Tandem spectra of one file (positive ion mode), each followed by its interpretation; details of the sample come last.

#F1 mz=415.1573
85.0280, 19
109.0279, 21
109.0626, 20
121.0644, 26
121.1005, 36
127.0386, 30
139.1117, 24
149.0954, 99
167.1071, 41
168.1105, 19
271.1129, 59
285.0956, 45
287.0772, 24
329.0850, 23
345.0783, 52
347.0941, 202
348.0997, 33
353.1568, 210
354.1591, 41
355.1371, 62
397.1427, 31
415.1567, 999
C17H28NaO10+; most likely C17H28O10 as [M+Na]+. No structure assigned. tR 221 s.
Peak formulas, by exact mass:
85.0280: C4H5O2+
109.0279: C6H5O2+
109.0626: C5H10NaO+
121.0644: C8H9O+
121.1005: C9H13+
127.0386: C6H7O3+
139.1117: C9H15O+
149.0954: C10H13O+
285.0956: C13H17O7+
345.0783: C12H18NaO10+ (loss of C5H10)
347.0941: C12H20NaO10+ (loss of C5H8)
353.1568: C16H26NaO7+ (loss of CH2O3)
355.1371: C17H23O8+ (loss of H5NaO2)
415.1567: C17H28NaO10+ (precursor)
Candidates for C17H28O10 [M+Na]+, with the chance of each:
CC(C)=CCOC1OC(COC(=O)CC(C)(O)CC(=O)O)C(O)C(O)C1O (in silico) 6%
C=CC(C)(C)OC1OC(COC(=O)CC(C)(O)CC(=O)O)C(O)C(O)C1O (in silico) 5%
other 89%

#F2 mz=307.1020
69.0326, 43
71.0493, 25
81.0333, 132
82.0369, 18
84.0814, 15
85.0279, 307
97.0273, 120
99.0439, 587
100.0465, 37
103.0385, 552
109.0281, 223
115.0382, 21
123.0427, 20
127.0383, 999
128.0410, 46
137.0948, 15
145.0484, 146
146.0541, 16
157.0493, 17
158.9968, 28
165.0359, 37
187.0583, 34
The ion is C12H19O9+. tR 222 s.
Peak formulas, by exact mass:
69.0326: C4H5O+
81.0333: C5H5O+
85.0279: C4H5O2+
97.0273: C5H5O2+
99.0439: C5H7O2+
103.0385: C4H7O3+
109.0281: C6H5O2+
127.0383: C6H7O3+
145.0484: C6H9O4+

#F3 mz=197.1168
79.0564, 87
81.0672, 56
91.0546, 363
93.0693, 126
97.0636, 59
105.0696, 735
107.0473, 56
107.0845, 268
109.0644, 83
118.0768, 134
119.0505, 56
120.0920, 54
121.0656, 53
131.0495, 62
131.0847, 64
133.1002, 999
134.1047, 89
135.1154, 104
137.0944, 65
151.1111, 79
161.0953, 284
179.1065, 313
Formula C11H16O3, ion [M+H]+. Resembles Loliolide (CC1(C)CC(O)CC2(C)OC(=O)C=C12) but not peak for peak; possibly an isomer. Class: Organoheterocyclic compounds / Benzofurans. tR 222 s.
Peak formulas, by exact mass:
91.0546: C7H7+
93.0693: C7H9+
105.0696: C8H9+ (loss of C3H8O3)
107.0845: C8H11+ (loss of C3H6O3)
109.0644: C7H9O+ (loss of C4H8O2)
118.0768: C9H10+•
131.0495: C9H7O+ (loss of C2H10O2)
131.0847: C10H11+ (loss of CH6O3)
133.1002: C10H13+ (loss of CH2O2 + H2O)
135.1154: C10H15+ (loss of CH2O3)
151.1111: C10H15O+ (loss of CH2O2)
161.0953: C11H13O+ (loss of 2 H2O)
179.1065: C11H15O2+ (loss of H2O)

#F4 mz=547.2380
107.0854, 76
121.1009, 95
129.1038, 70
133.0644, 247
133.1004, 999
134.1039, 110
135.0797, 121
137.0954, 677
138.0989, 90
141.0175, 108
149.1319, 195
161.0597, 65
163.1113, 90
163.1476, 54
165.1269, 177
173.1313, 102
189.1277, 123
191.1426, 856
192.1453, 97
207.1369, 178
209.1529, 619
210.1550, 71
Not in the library, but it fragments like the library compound (CC1=C(C=CC(C)OC2OC(CO)C(O)C(O)C2OC2OCC(O)(CO)C2O)C(C)(C)CC(=O)C1) offset by +43.9898 = +CO2. Likely C25H38O13, observed as [M+H]+. Most simply a carboxyl group added, position undetermined. Treat the relationship as a lead only. tR 224 s.
Peak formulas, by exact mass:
107.0854: C8H11+
121.1009: C9H13+
133.1004: C10H13+
135.0797: C9H11O+
137.0954: C9H13O+
141.0175: C6H5O4+
149.1319: C11H17+
161.0597: C10H9O2+
163.1476: C12H19+
173.1313: C13H17+
191.1426: C13H19O+
207.1369: C13H19O2+
209.1529: C13H21O2+

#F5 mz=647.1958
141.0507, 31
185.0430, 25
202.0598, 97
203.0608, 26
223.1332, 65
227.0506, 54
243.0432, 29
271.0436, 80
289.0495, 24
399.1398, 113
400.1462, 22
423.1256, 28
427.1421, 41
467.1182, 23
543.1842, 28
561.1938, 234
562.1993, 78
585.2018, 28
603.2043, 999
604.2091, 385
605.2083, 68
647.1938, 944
C29H36NaO15+; most likely C29H36O15 as [M+Na]+. No structure assigned. tR 227 s.
Peak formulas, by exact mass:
223.1332: C13H19O3+
271.0436: C11H11O8+
399.1398: C20H24NaO7+
603.2043: C28H36NaO13+ (loss of CO2)
647.1938: C29H36NaO15+ (precursor)
Candidates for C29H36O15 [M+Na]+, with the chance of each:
COc1cc(C=CCO)ccc1OC(CO)C(O)c1ccc(OC2OC(COC(=O)CC(=O)O)C(O)C(O)C2O)c(OC)c1 (in silico) 14%
other 86%

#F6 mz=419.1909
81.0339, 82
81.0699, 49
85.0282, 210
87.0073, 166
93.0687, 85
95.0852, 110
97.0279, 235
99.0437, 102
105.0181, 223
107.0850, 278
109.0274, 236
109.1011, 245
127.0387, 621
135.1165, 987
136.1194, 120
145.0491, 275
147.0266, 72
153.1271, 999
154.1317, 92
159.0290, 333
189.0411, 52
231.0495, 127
C19H31O10+; most likely C19H30O10 as [M+H]+. No structure assigned. tR 235 s.
Peak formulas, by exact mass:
81.0339: C5H5O+
81.0699: C6H9+
85.0282: C4H5O2+
87.0073: C3H3O3+
93.0687: C7H9+
95.0852: C7H11+
97.0279: C5H5O2+
99.0437: C5H7O2+
105.0181: C3H5O4+
107.0850: C8H11+
109.0274: C6H5O2+
109.1011: C8H13+
127.0387: C6H7O3+
135.1165: C10H15+
145.0491: C6H9O4+
153.1271: C10H17O+
159.0290: C6H7O5+
231.0495: C9H11O7+
Candidates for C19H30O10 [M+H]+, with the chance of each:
CC(C)C1=CC(OC2OC(COC(=O)CC(=O)O)C(O)C(O)C2O)C(C)(O)CC1 13%
CC(C)C1=C(OC2OC(COC(=O)CC(=O)O)C(O)C(O)C2O)CC(C)(O)CC1 5%
other 82%

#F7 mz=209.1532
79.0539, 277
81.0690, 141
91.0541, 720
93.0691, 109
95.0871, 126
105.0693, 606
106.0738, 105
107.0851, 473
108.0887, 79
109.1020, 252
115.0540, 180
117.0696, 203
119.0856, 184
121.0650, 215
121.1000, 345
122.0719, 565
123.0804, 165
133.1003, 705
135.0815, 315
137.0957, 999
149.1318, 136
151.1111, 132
The ion is C13H21O2+. tR 238 s.
Peak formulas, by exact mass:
79.0539: C6H7+
81.0690: C6H9+
91.0541: C7H7+
93.0691: C7H9+
105.0693: C8H9+
107.0851: C8H11+
119.0856: C9H11+ (loss of C4H10O2)
121.0650: C8H9O+ (loss of C5H12O)
121.1000: C9H13+ (loss of C4H8O2)
122.0719: C8H10O+•
123.0804: C8H11O+ (loss of C5H10O)
133.1003: C10H13+ (loss of C3H8O2)
137.0957: C9H13O+ (loss of C4H8O)
149.1318: C11H17+ (loss of C2H4O2)
151.1111: C10H15O+ (loss of C3H6O)
Candidates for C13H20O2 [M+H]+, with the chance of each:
CC1=CC(=O)CC(C)(C)C1C=CC(C)O 35%
other 65%

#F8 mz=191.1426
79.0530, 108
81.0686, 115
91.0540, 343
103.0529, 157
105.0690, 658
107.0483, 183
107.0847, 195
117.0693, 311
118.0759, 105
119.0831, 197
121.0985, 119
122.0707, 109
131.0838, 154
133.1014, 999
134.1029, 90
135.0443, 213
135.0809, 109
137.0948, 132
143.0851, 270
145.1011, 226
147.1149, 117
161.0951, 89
The ion is C13H19O+. tR 238 s.
Peak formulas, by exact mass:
79.0530: C6H7+
91.0540: C7H7+
103.0529: C8H7+ (loss of C5H12O)
105.0690: C8H9+ (loss of C5H10O)
107.0483: C7H7O+ (loss of C6H12)
107.0847: C8H11+ (loss of C5H8O)
117.0693: C9H9+ (loss of C4H10O)
133.1014: C10H13+ (loss of C3H6O)
135.0809: C9H11O+ (loss of C4H8)
137.0948: C9H13O+ (loss of C4H6)
143.0851: C11H11+ (loss of C2H8O)
145.1011: C11H13+ (loss of C2H6O)
161.0951: C11H13O+ (loss of C2H6)

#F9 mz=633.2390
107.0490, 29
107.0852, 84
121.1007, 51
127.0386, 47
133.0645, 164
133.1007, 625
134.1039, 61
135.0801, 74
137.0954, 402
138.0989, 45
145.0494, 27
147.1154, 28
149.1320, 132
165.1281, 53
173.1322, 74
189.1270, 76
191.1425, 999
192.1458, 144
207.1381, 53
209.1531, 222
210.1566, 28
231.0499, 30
The ion is C28H41O16+. Likely class: Fatty Acyls. tR 239 s.
Peak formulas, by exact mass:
107.0852: C8H11+
121.1007: C9H13+
127.0386: C6H7O3+
133.0645: C9H9O+
133.1007: C10H13+
135.0801: C9H11O+
137.0954: C9H13O+
149.1320: C11H17+
173.1322: C13H17+
189.1270: C13H17O+
191.1425: C13H19O+
207.1381: C13H19O2+
209.1531: C13H21O2+

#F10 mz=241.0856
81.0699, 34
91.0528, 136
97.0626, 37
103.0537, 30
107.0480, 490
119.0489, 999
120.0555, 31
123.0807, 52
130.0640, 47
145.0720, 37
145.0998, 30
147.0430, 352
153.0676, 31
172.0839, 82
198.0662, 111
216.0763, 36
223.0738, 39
The ion is C15H13O3+. tR 240 s.
Peak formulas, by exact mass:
107.0480: C7H7O+
119.0489: C8H7O+
147.0430: C9H7O2+ (loss of C6H6O)
198.0662: C13H10O2+•
Candidates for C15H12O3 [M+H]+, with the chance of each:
3-(4-hydroxyphenyl)-2,3-dihydrochromen-4-one, O=C1c2ccccc2OCC1c1ccc(O)cc1 17%
3-(4-hydroxyphenyl)-3,4-dihydrochromen-2-one, O=C1Oc2ccccc2CC1c1ccc(O)cc1 3%
other 80%

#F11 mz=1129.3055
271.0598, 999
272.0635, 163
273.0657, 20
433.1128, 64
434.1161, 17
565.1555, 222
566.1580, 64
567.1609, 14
The ion is C52H57O28+. tR 243 s.
Peak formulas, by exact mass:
271.0598: C15H11O5+
433.1128: C21H21O10+
Candidates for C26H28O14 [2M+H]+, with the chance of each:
Apiin, O=c1cc(-c2ccc(O)cc2)oc2cc(OC3OC(CO)C(O)C(O)C3OC3OCC(O)(CO)C3O)cc(O)c12 17%
other 83%

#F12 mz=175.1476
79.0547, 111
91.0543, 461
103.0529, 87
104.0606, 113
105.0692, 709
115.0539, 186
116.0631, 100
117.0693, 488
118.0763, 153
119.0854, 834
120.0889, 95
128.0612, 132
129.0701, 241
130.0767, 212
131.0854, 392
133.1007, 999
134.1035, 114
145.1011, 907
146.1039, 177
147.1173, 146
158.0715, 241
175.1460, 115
The ion is C13H19+. tR 246 s.
Peak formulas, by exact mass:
79.0547: C6H7+ (loss of C7H12)
91.0543: C7H7+ (loss of C6H12)
103.0529: C8H7+ (loss of C5H12)
105.0692: C8H9+ (loss of C5H10)
117.0693: C9H9+ (loss of C4H10)
119.0854: C9H11+ (loss of C4H8)
131.0854: C10H11+ (loss of C3H8)
133.1007: C10H13+ (loss of C3H6)
145.1011: C11H13+ (loss of C2H6)
147.1173: C11H15+ (loss of C2H4)
175.1460: C13H19+ (precursor)

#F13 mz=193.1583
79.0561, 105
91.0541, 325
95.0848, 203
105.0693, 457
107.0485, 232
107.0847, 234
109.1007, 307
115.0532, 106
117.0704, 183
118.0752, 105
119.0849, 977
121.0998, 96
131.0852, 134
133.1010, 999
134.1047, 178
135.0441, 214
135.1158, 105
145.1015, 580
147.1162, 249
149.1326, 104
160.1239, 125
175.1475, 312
The ion is C13H21O+. tR 247 s.
Peak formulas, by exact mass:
91.0541: C7H7+
95.0848: C7H11+ (loss of C6H10O)
105.0693: C8H9+ (loss of C5H12O)
107.0485: C7H7O+ (loss of C6H14)
107.0847: C8H11+ (loss of C5H10O)
109.1007: C8H13+ (loss of C5H8O)
119.0849: C9H11+ (loss of C4H10O)
121.0998: C9H13+ (loss of C4H8O)
131.0852: C10H11+ (loss of C3H10O)
133.1010: C10H13+ (loss of C3H8O)
135.1158: C10H15+ (loss of C3H6O)
145.1015: C11H13+ (loss of C2H8O)
147.1162: C11H15+ (loss of C2H6O)
149.1326: C11H17+ (loss of C2H4O)
160.1239: C12H16+•
175.1475: C13H19+ (loss of H2O)

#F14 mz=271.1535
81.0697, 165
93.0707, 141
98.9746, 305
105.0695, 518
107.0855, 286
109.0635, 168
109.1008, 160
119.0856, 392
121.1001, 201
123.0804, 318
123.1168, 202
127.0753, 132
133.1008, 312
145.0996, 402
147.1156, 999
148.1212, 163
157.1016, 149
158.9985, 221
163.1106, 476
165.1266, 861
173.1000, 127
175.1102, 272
C14H23O5+; most likely C14H22O5 as [M+H]+. No structure assigned. tR 250 s.
Peak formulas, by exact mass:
81.0697: C6H9+
105.0695: C8H9+
107.0855: C8H11+
109.0635: C7H9O+
109.1008: C8H13+
119.0856: C9H11+
121.1001: C9H13+
123.0804: C8H11O+
123.1168: C9H15+
127.0753: C7H11O2+
133.1008: C10H13+
147.1156: C11H15+
157.1016: C12H13+
163.1106: C11H15O+
165.1266: C11H17O+
175.1102: C12H15O+ (loss of C2H8O4)
Candidates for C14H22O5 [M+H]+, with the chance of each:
10-hydroxy-4,9-dimethyldodeca-3,6-dienedioic acid, CC(=CCC(=O)O)CC=CCC(C)C(O)CC(=O)O 11%
other 89%

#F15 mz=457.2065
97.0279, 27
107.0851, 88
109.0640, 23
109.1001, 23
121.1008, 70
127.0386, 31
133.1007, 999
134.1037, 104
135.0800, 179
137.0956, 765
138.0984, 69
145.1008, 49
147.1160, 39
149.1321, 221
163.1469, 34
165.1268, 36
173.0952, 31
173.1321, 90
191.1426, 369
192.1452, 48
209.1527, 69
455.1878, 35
C22H33O10+; most likely C22H32O10 as [M+H]+. No structure assigned. Likely class: Fatty Acyls. tR 251 s.
Peak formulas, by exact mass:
107.0851: C8H11+
121.1008: C9H13+
133.1007: C10H13+
135.0800: C9H11O+
137.0956: C9H13O+
145.1008: C11H13+
149.1321: C11H17+
173.1321: C13H17+
191.1426: C13H19O+
209.1527: C13H21O2+
Candidates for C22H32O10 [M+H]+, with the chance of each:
CC1=CC(=O)CC(C)(C)C1C=CC(C)OC1OC(COC(=O)CC(=O)O)C(O)C(O)C1O (in silico) 19%
other 81%

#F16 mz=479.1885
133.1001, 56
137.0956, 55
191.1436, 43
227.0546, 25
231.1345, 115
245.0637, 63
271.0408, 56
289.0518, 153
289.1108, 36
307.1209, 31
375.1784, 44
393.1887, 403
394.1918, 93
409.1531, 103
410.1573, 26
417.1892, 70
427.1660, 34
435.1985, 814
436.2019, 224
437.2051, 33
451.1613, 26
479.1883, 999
C22H32NaO10+; most likely C22H32O10 as [M+Na]+. No structure assigned. tR 253 s.
Peak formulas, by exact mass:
133.1001: C10H13+
137.0956: C9H13O+
231.1345: C13H20NaO2+
245.0637: C10H13O7+
271.0408: C9H12NaO8+
289.0518: C9H14NaO9+
289.1108: C9H21O10+
435.1985: C21H32NaO8+ (loss of CO2)
479.1883: C22H32NaO10+ (precursor)
Candidates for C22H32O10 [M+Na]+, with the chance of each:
CC1=CC(=O)CC(C)(C)C1C=CC(C)OC1OC(COC(=O)CC(=O)O)C(O)C(O)C1O (in silico) 19%
other 81%

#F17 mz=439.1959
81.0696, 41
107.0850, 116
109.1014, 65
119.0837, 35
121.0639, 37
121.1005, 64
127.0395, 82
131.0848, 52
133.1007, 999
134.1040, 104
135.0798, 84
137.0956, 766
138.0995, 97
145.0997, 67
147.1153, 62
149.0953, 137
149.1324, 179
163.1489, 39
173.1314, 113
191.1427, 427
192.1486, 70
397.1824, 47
The ion is C22H31O9+. tR 253 s.
Peak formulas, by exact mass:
81.0696: C6H9+
107.0850: C8H11+
109.1014: C8H13+
121.1005: C9H13+
127.0395: C6H7O3+
131.0848: C10H11+
133.1007: C10H13+
135.0798: C9H11O+
137.0956: C9H13O+
145.0997: C11H13+
149.0953: C10H13O+
149.1324: C11H17+
173.1314: C13H17+
191.1427: C13H19O+

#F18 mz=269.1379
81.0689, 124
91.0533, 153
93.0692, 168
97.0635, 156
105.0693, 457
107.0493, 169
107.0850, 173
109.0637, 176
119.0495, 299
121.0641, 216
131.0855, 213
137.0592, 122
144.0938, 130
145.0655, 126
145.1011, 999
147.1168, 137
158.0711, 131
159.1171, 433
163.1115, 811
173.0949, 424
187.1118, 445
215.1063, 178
C14H21O5+; most likely C14H20O5 as [M+H]+. No structure assigned. tR 259 s.
Peak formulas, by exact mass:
81.0689: C6H9+
91.0533: C7H7+
93.0692: C7H9+
105.0693: C8H9+
107.0493: C7H7O+
107.0850: C8H11+
109.0637: C7H9O+
119.0495: C8H7O+
121.0641: C8H9O+
131.0855: C10H11+
144.0938: C11H12+•
145.1011: C11H13+
147.1168: C11H15+
158.0711: C11H10O+•
159.1171: C12H15+
163.1115: C11H15O+
173.0949: C12H13O+ (loss of C2H8O4)
187.1118: C13H15O+ (loss of CH6O4)
215.1063: C14H15O2+ (loss of 3 H2O)

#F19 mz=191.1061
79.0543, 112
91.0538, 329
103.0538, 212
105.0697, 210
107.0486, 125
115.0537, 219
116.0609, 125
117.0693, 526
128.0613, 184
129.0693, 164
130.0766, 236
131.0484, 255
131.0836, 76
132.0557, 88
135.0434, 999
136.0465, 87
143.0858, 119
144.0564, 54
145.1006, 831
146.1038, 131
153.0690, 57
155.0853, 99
The ion is C12H15O2+. tR 262 s.
Peak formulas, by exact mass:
79.0543: C6H7+
91.0538: C7H7+
103.0538: C8H7+ (loss of C4H8O2)
105.0697: C8H9+ (loss of C4H6O2)
107.0486: C7H7O+ (loss of C5H8O)
115.0537: C9H7+ (loss of C3H8O2)
116.0609: C9H8+•
117.0693: C9H9+ (loss of C3H6O2)
128.0613: C10H8+•
129.0693: C10H9+ (loss of C2H6O2)
130.0766: C10H10+•
131.0484: C9H7O+ (loss of C3H8O)
135.0434: C8H7O2+ (loss of C4H8)
143.0858: C11H11+ (loss of CH4O2)
145.1006: C11H13+ (loss of CH2O2)
155.0853: C12H11+ (loss of 2 H2O)

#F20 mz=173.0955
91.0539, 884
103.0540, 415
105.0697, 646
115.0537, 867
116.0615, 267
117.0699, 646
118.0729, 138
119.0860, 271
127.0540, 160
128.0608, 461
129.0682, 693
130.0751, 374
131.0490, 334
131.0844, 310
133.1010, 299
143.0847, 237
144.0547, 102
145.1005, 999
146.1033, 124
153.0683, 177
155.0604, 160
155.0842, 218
The ion is C12H13O+. tR 264 s.
Peak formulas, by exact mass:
91.0539: C7H7+ (loss of C5H6O)
103.0540: C8H7+ (loss of C4H6O)
105.0697: C8H9+ (loss of C4H4O)
115.0537: C9H7+ (loss of C3H6O)
116.0615: C9H8+•
117.0699: C9H9+ (loss of C3H4O)
119.0860: C9H11+ (loss of C3H2O)
127.0540: C10H7+ (loss of C2H6O)
128.0608: C10H8+•
131.0490: C9H7O+ (loss of C3H6)
131.0844: C10H11+ (loss of C2H2O)
143.0847: C11H11+ (loss of CH2O)
145.1005: C11H13+ (loss of CO)
155.0842: C12H11+ (loss of H2O)

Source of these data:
Study organism: Homo sapiens
Acquired on: maXis
Preparation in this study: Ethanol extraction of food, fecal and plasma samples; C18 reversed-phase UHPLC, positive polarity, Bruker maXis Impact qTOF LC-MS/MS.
Extract: ethanol
Method: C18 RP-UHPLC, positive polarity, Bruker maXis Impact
Material: celery
Title: CIAO C18-LC-MS/MS Positive Polarity
